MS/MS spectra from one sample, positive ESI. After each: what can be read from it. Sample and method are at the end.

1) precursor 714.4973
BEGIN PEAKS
575.488: 31
574.485: 117
573.479: 260
339.288: 41 C21H39O3+
185.076: 54
184.071: 1000
124.998: 40 C2H6O4P+
END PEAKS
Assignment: The ion is C39H73NO8P+. Likely class: Glycerophospholipids. tR 11.3 min.

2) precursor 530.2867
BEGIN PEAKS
390.272: 313
389.268: 1000 C24H37O4+
330.279: 177 C22H36NO+
269.225: 153 C20H29+
225.113: 104 C12H17O4+
203.179: 307 C15H23+
175.147: 89 C13H19+
171.116: 114 C13H15+
161.133: 99 C12H17+
157.100: 132 C12H13+
157.049: 590 C7H9O4+
147.116: 114 C11H15+
145.101: 96 C11H13+
133.101: 168 C10H13+
131.086: 120 C10H11+
119.085: 212 C9H11+
105.071: 128 C8H9+
103.039: 352 C4H7O3+
END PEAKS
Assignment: Ion C26H45NO8P+, likely [M+H]+ of C26H44NO8P; structure open. tR 6.0 min.
Chance of each structure for C26H44NO8P [M+H]+: CCCCCC=CCC=CCC=CCC=CCCCC(=O)OCC(COP(=O)(O)OCCN)OC=O (in silico): 0.07; CCCCCC=CCC=CCC=CCC=CCCCC(=O)OC(COC=O)COP(=O)(O)OCCN (in silico): 0.06; something else: 0.87

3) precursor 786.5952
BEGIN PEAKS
786.598: 84 C44H85NO8P+ precursor
692.057: 55
622.027: 52
605.547: 151 C39H73O4+
603.533: 193 C39H71O4+
439.881: 53
360.117: 54
354.305: 55
312.988: 53
286.983: 53
259.238: 60
235.131: 57 C14H19O3+
185.076: 232
184.074: 1000
155.081: 62
130.925: 51
129.101: 53
128.107: 53 C7H14NO+
END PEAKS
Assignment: phosphatidylcholine; PC 36:2; C44H84NO8P; [M+H]+. tR 4.4 min.

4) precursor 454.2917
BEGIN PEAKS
393.184: 68
314.277: 180
313.273: 1000 C19H37O3+
282.278: 196 C18H36NO+
257.246: 38
239.241: 34
155.010: 70 C3H8O5P+
142.027: 30
END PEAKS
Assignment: lysophosphatidylethanolamine; LPE 16:0; C21H44NO7P; [M+H]+. tR 5.8 min.

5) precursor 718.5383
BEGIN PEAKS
579.524: 119
578.522: 468
577.519: 1000 C37H69O4+
339.287: 54 C21H39O3+
313.272: 42 C19H37O3+
308.294: 76 C20H38NO+
265.252: 50 C18H33O+
239.236: 84 C16H31O+
185.077: 33
184.074: 432
149.133: 37
135.117: 39
121.101: 42 C9H13+
109.101: 41 C8H13+
95.086: 38
END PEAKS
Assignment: The ion is C39H77NO8P+. tR 12.6 min.

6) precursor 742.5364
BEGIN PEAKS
605.547: 209 C39H73O4+
604.535: 76
603.529: 366
602.519: 424
601.516: 1000 C39H69O4+
599.502: 33
339.288: 77 C21H39O3+
337.272: 68 C21H37O3+
308.294: 47 C20H38NO+
306.278: 52 C20H36NO+
265.252: 81 C18H33O+
264.239: 34
263.236: 89 C18H31O+
184.073: 713
135.117: 46 C10H15+
123.117: 44 C9H15+
109.101: 58 C8H13+
95.085: 40 C7H11+
END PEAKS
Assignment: The ion is C41H77NO8P+. Likely class: Glycerophospholipids. tR 12.1 min.

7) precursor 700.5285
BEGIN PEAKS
559.510: 106 C37H67O3+
365.262: 61
364.261: 125
339.287: 70 C21H39O3+
338.278: 308
337.274: 1000 C21H37O3+
313.269: 73
312.259: 40
311.257: 192 C19H35O3+
279.269: 114 C19H35O+
266.282: 89 C18H36N+
263.235: 71 C18H31O+
245.227: 62 C18H29+
184.074: 99
149.131: 38
135.115: 95 C10H15+
109.102: 44 C8H13+
95.085: 52 C7H11+
END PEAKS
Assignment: The ion is C39H75NO7P+. Likely class: Glycerophospholipids. tR 12.3 min.

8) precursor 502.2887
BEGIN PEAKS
461.252: 109
460.253: 326
459.246: 1000 C21H41NaO7P+ (C2H5N lost)
442.243: 160
441.235: 206 C21H39NaO6P+ (C2H7NO lost)
392.397: 94
380.275: 103
365.265: 96
361.267: 102
340.306: 134
339.288: 465
195.001: 102 C3H9NaO6P+
184.074: 216
164.006: 136
157.072: 110
149.136: 91
120.967: 131 C2H2O4P+
113.962: 91
END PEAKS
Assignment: The ion is C23H46NNaO7P+. Likely class: Glycerophospholipids. tR 6.1 min.

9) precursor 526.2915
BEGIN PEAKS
387.254: 127 C24H35O4+
386.276: 314
385.273: 1000 C25H37O3+
173.135: 63
159.118: 67
157.099: 66
147.117: 88 C11H15+
145.103: 73
143.085: 80 C11H11+
135.116: 57 C10H15+
133.101: 132 C10H13+
131.086: 149 C10H11+
121.100: 65 C9H13+
119.085: 121 C9H11+
117.071: 57 C9H9+
107.085: 88 C8H11+
105.071: 85 C8H9+
91.056: 74
END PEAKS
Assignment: Level 3: LPE 22:6 | C27H44NO7P | [M+H]+. tR 5.6 min.

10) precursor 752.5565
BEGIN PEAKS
613.553: 134 C41H73O3+
611.532: 98
392.295: 223 C27H38NO+
363.276: 83
362.277: 152
361.271: 713 C23H37O3+
330.275: 82
307.296: 175
295.316: 77
294.315: 210 C20H40N+
270.228: 100
187.147: 102 C14H19+
185.078: 102
184.074: 1000
143.086: 111 C11H11+
133.099: 80
121.103: 82
95.086: 97 C7H11+
END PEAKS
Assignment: The ion is C43H79NO7P+. Likely class: Glycerophospholipids. tR 8.9 min.

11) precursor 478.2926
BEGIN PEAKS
340.256: 216
339.253: 1000 C20H35O4+
338.278: 63
337.273: 260 C21H37O3+
306.278: 54 C20H36NO+
280.262: 81 C18H34NO+
237.221: 81 C16H29O+
219.211: 53 C16H27+
163.151: 31
149.132: 37
135.117: 80 C10H15+
123.118: 36
121.102: 63 C9H13+
109.101: 34
95.085: 50 C7H11+
END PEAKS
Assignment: The ion is C23H45NO7P+. Likely class: Glycerophospholipids. tR 5.6 min.

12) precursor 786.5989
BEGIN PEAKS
786.591: 58 C44H85NO8P+ precursor
605.547: 53 C39H73O4+
603.529: 33
504.337: 37
451.712: 33
438.193: 74
437.195: 231
358.192: 31
334.105: 31
186.080: 31
185.075: 102
184.073: 1000
123.112: 37
END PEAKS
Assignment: PC 36:2, C44H84NO8P, [M+H]+; phosphatidylcholine by its class-specific fragments. Only the total of carbons and double bonds is known. tR 4.9 min.

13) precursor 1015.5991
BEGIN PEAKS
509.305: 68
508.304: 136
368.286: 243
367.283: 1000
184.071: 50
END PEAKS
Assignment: The ion is C48H93N2O16P2+. tR 6.5 min.
Chance of each structure for C24H46NO8P [2M+H]+: CCCCCCCCC=CCCCCCCCC(=O)OCC(COP(=O)(O)OCCN)OC=O (in silico): 0.13; CCCCCCCCC=CCCCCCCCC(=O)OC(COC=O)COP(=O)(O)OCCN (in silico): 0.08; something else: 0.79

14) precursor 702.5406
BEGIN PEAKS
564.537: 114
563.537: 150 C37H71O3+
523.573: 111
364.260: 139
340.324: 130
340.292: 162
339.288: 1000 C21H39O3+
313.271: 207 C19H37O3+
307.296: 128 C21H39O+
288.127: 108
285.301: 110
266.284: 271 C18H36N+
265.254: 167 C18H33O+
231.017: 107
184.072: 288
177.163: 190 C13H21+
121.103: 116
95.085: 162 C7H11+
END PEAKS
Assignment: The ion is C39H77NO7P+. Likely class: Glycerophospholipids. tR 16.4 min.

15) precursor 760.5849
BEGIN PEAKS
760.581: 153 C42H83NO8P+ precursor
635.135: 53
622.019: 77
544.628: 74
471.872: 51
447.051: 62
407.089: 51
386.728: 57
384.043: 58
365.291: 68
329.868: 58
277.218: 51
275.906: 52
237.141: 55
217.081: 53 C6H18O6P+
184.074: 1000
179.142: 55 C12H19O+
129.103: 96
END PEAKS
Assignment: PC 34:1, C42H82NO8P, [M+H]+; phosphatidylcholine by its class-specific fragments. tR 4.6 min.

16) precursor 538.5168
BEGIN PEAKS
283.281: 35
282.279: 146 C18H36NO+
265.271: 180
264.268: 1000 C18H34N+
252.268: 112 C17H34N+
END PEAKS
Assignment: Fragments are those of a ceramide. Mass fits Cer 18:1;O2/16:0, C34H67NO3, as [M+H]+. Double-bond positions are not determined. tR 12.8 min.

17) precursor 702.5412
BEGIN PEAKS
610.423: 161
563.538: 414 C37H71O3+
511.057: 130
473.177: 130
444.244: 167
376.076: 130
374.024: 136
339.290: 1000 C21H39O3+
282.287: 150
266.293: 191
265.254: 191 C18H33O+
241.159: 146 C17H21O+
185.079: 136
184.074: 556
123.117: 237 C9H15+
111.115: 128 C8H15+
109.102: 144 C8H13+
104.105: 140 C5H14NO+
END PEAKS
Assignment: Ion formula probably C39H77NO7P+. Likely class: Glycerophospholipids. tR 8.8 min.

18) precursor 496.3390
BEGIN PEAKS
496.339: 147 C24H51NO7P+ precursor
478.328: 48 C24H49NO6P+ (H2O lost)
313.273: 61 C19H37O3+
185.076: 52
184.074: 1000
125.000: 72 C2H6O4P+
104.107: 182 C5H14NO+
END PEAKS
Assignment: Fragments are those of a lysophosphatidylcholine. Mass fits LPC 16:0, C24H50NO7P, as [M+H]+. tR 5.9 min.

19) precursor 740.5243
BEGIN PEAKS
738.495: 131
603.538: 279
601.514: 122
600.505: 187
599.503: 633 C39H67O4+
597.484: 201
575.502: 104 C37H67O4+
439.226: 110 C23H36O6P+
361.277: 73
314.278: 114
313.274: 282 C19H37O3+
264.268: 68 C18H34N+
185.078: 89
184.074: 1000
164.009: 309 C4H7NO4P+
120.967: 160 C2H2O4P+
109.104: 100
91.052: 63
END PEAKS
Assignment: The ion is C41H75NO8P+. Likely class: Glycerophospholipids. tR 12.0 min.

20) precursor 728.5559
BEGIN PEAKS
506.352: 151
474.185: 139
394.305: 171 C20H45NO4P+
392.293: 272
390.278: 156
376.320: 205 C24H42NO2+
340.293: 305
339.288: 817 C21H39O3+
338.274: 651
337.274: 1000 C21H37O3+
308.292: 156 C20H38NO+
307.297: 135 C21H39O+
247.236: 156
184.072: 490
155.007: 221
149.102: 137
123.121: 211
97.068: 140
END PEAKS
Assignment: The ion is C41H79NO7P+. tR 7.7 min.

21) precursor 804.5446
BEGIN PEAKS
804.543: 165 C44H80NNaO8P+ precursor
746.474: 47
745.470: 137 C41H71NaO8P+ (C3H9N lost)
623.486: 37
622.483: 99
621.479: 201
599.497: 78
185.075: 91
184.072: 1000
146.980: 260 C2H5NaO4P+
END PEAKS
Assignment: The ion is C44H80NNaO8P+. Likely class: Glycerophospholipids. tR 11.7 min.

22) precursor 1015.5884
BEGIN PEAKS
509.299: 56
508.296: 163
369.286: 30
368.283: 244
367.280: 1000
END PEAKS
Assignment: The ion is C48H93N2O16P2+. tR 6.5 min.
Chance of each structure for C24H46NO8P [2M+H]+: CCCCCCCCC=CCCCCCCCC(=O)OCC(COP(=O)(O)OCCN)OC=O (in silico): 0.13; CCCCCCCCC=CCCCCCCCC(=O)OC(COC=O)COP(=O)(O)OCCN (in silico): 0.08; something else: 0.79

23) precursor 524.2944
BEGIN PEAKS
352.284: 52 C21H38NO3+
340.291: 83
339.288: 319 C21H39O3+
265.253: 49 C18H33O+
185.076: 104
184.073: 1000
173.022: 55
155.011: 63
135.117: 33
125.000: 48 C2H6O4P+
98.984: 67 H4O4P+
END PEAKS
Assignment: [M+H]+ of LPS 18:1, C24H46NO9P. tR 6.0 min.

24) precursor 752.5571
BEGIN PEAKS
613.554: 83 C41H73O3+
578.520: 74
577.521: 69
392.294: 161
364.289: 55
363.288: 278 C23H39O3+
362.279: 109 C19H41NO3P+
361.272: 328 C23H37O3+
307.300: 71 C21H39O+
294.316: 126 C20H40N+
269.226: 68 C20H29+
186.077: 66
185.076: 171
184.074: 1000
131.084: 50 C10H11+
129.053: 59 C6H9O3+
109.102: 66 C8H13+
105.071: 54 C8H9+
END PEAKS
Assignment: The ion is C43H79NO7P+. Likely class: Glycerophospholipids. tR 10.5 min.

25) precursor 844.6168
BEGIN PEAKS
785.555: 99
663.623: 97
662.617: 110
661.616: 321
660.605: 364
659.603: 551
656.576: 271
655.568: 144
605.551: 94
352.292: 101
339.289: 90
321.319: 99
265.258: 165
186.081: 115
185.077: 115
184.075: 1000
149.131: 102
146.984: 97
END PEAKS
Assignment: Unassigned. tR 11.3 min.

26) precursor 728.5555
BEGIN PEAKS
588.542: 91
587.538: 184 C39H71O3+
478.328: 129 C24H49NO6P+
392.293: 327
340.288: 78
339.286: 549 C21H39O3+
338.277: 444
337.274: 1000 C21H37O3+
307.300: 149 C21H39O+
306.281: 94
305.285: 97 C21H37O+
292.679: 77
245.230: 74
201.010: 91
185.073: 77
135.118: 100 C10H15+
121.098: 122
110.106: 76
END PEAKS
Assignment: The ion is C41H79NO7P+. tR 8.3 min.

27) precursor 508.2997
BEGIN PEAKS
369.289: 73
368.288: 261
367.283: 1000 C22H39O4+
309.296: 36
308.294: 85 C20H38NO+
266.254: 34
265.251: 49 C18H33O+
247.243: 48
208.054: 33
184.074: 103
163.148: 43 C12H19+
149.132: 47 C11H17+
109.100: 49 C8H13+
END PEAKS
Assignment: The ion is C24H47NO8P+. Likely class: Glycerophospholipids. tR 6.5 min.

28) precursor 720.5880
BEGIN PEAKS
720.587: 48 C40H83NO7P+ precursor
556.531: 55 C34H70NO4+
539.519: 34
538.517: 117 C34H68NO3+
318.297: 36
282.280: 45 C18H36NO+
185.077: 106
184.073: 1000
END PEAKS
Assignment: [M+H]+ of PC O-32:0, C40H82NO7P (rule-based lipid annotation). Sum composition; the individual chains are not resolved. tR 10.8 min.

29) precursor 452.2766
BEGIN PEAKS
312.259: 160
311.258: 1000 C19H35O3+
295.194: 60
237.219: 68 C16H29O+
219.208: 77
207.141: 83
198.054: 61
194.024: 58
186.091: 56 C12H12NO+
163.154: 56
135.117: 101 C10H15+
133.067: 56
121.102: 97 C9H13+
117.103: 59
114.153: 59
111.079: 84 C7H11O+
107.084: 126
95.086: 100 C7H11+
END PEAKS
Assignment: lysophosphatidylethanolamine; LPE 16:1; C21H42NO7P; [M+H]+. tR 5.1 min.

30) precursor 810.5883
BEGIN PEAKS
810.589: 185 C44H86NNaO8P+ precursor
808.575: 57
752.520: 71 C40H76NNaO8P+ (C4H10 lost)
751.519: 109 C41H77NaO8P+ (C3H9N lost)
629.536: 41
628.531: 68
627.525: 114
625.509: 43
605.544: 87
185.075: 102
184.072: 1000
146.981: 250 C2H5NaO4P+
END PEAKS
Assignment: The ion is C44H86NNaO8P+. Likely class: Glycerophospholipids. tR 12.2 min.

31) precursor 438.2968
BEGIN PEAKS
438.296: 98 C21H45NO6P+ precursor
421.287: 39
420.287: 43 C21H43NO5P+ (H2O lost)
364.259: 93 C18H39NO4P+ (C3H6O2 lost)
285.295: 69
284.293: 292 C18H38NO+
268.290: 48
267.286: 164
266.284: 1000 C18H36N+
155.011: 93 C3H8O5P+
142.026: 35 C2H9NO4P+
END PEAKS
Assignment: C21H44NO6P, [M+H]+: LPE O-16:1 or an isomer (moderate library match). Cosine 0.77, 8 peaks. tR 6.1 min.

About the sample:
Source: Homo sapiens
Instrument: maXis
Preparation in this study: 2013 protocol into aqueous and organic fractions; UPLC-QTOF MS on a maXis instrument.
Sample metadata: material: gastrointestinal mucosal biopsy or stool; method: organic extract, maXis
Title: Human dataset
